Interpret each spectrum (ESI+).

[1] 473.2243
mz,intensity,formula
70.065,95,C4H8N+
84.044,31,C4H6NO+
102.055,49,C4H8NO2+
185.092,100,C8H13N2O3+
195.076,22,C9H11N2O3+
197.128,21,C10H17N2O2+
213.087,51,C9H13N2O4+
227.103,22,C10H15N2O4+
243.134,45,C11H19N2O4+
342.129,40,C14H20N3O7+
ID: Ion C20H33N4O9+, likely [M+H]+ of C20H32N4O9; structure open. (p = 1.00). Retention 3.2 min.

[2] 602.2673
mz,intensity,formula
86.096,26,C5H12N+
199.108,32,C9H15N2O3+
213.087,6,C9H13N2O4+
227.103,55,C10H15N2O4+
229.118,10,C10H17N2O4+
243.134,24,C11H19N2O4+
245.113,100,C10H17N2O5+
324.118,10,C14H18N3O6+
340.184,11,
358.198,91,C16H28N3O6+
ID: Ion C25H40N5O12+, likely [M+H]+ of C25H39N5O12; structure open. Class: Polypeptides. (p = 0.96). Retention 3.2 min.

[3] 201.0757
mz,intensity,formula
55.934,18,
57.033,18,C3H5O+
69.033,100,C4H5O+
72.937,15,
81.070,25,C6H9+
85.028,13,C4H5O2+
90.948,14,
114.948,13,
115.039,12,C5H7O3+ (C4H6O2 lost)
127.075,20,C7H11O2+ (C2H2O3 lost)
ID: The ion is C9H13O5+. (p = 0.99). Retention 3.2 min.

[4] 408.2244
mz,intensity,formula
66.098,2,
86.096,4,
110.071,100,C5H8N3+
116.071,5,C5H10NO2+
156.077,4,C6H10N3O2+
235.119,12,C11H15N4O2+
253.130,6,
272.741,2,
290.178,2,
293.162,14,C16H23NO4+•
ID: Ion C19H30N5O5+, likely [M+H]+ of C19H29N5O5; structure open. (p = 1.00). Retention 3.2 min.
Structure candidates for C19H29N5O5 [M+H]+, most likely first: CCC(C)C(NC(C)=O)C(=O)NC(Cc1cnc[nH]1)C(=O)N1CCCC1C(=O)O (in silico) 9% | CC(=O)NC(CC(C)C)C(=O)NC(Cc1cnc[nH]1)C(=O)N1CCCC1C(=O)O (in silico) 6% | other 85%

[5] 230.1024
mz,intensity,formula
71.049,16,C4H7O+
84.044,24,C4H6NO+
86.060,14,C4H8NO+
100.039,14,C4H6NO2+
110.060,51,C6H8NO+
124.076,42,C7H10NO+
126.092,19,C7H12NO+
152.070,100,C8H10NO2+ (C2H6O3 lost)
156.102,25,C8H14NO2+ (C2H2O3 lost)
170.081,15,C8H12NO3+ (C2H4O2 lost)
ID: Ion C10H16NO5+, likely [M+H]+ of C10H15NO5; structure open. (p = 0.76). Retention 3.2 min.

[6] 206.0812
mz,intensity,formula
55.018,89,C3H3O+
58.995,16,
94.065,13,C6H8N+
108.081,14,C7H10N+ (C4H2O3 lost)
122.096,40,C8H12N+ (C3O3 lost)
124.076,27,C7H10NO+ (C4H2O2 lost)
150.091,97,C9H12NO+ (C2O2 lost)
152.070,100,C8H10NO2+ (C3H2O lost)
178.086,69,C10H12NO2+ (CO lost)
206.081,58,C11H12NO3+ precursor
ID: The ion is C11H12NO3+. (p = 0.99). Retention 3.2 min.

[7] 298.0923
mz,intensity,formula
85.028,24,C4H5O2+
120.080,67,C8H10N+
146.060,31,C9H8NO+
148.075,44,C9H10NO+
150.055,22,C8H8NO2+
168.066,22,C8H10NO3+
188.071,22,C11H10NO2+
194.081,100,C10H12NO3+
212.092,27,C10H14NO4+ (C3H2O3 lost)
236.092,32,C12H14NO4+ (CH2O3 lost)
ID: Ion C13H16NO7+, likely [M+H]+ of C13H15NO7; structure open. Class: Carboxylic acids and derivatives. (p = 0.95). Retention 3.2 min.

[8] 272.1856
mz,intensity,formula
58.065,100,C3H8N+
69.090,2,
72.080,4,C4H10N+
81.070,12,C6H9+
84.080,7,C5H10N+
112.076,2,
115.039,4,
123.117,21,C9H15+
140.144,5,C9H18N+
272.185,5,C14H26NO4+ precursor
ID: Ion C14H26NO4+, likely [M+H]+ of C14H25NO4; structure open. Class: Fatty Acyls. (p = 0.98). Retention 3.3 min.
Structure candidates for C14H25NO4 [M+H]+, most likely first: COC(=O)CCC(=O)OC1CC(C)(C)NC(C)(C)C1 25% | CC1(C)CC(OC(=O)CCCC(=O)O)CC(C)(C)N1 23% | CC(CC(=O)OC1CC(C)(C)NC(C)(C)C1)C(=O)O 4% | other 48%

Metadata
Species: Amycolatopsis japonicum
MS platform: Orbitrap ID-X
Preparation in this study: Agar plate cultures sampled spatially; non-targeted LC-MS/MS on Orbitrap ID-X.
Run details: genotype: EDDS gene deletion mutant; setting: agar plate
Title: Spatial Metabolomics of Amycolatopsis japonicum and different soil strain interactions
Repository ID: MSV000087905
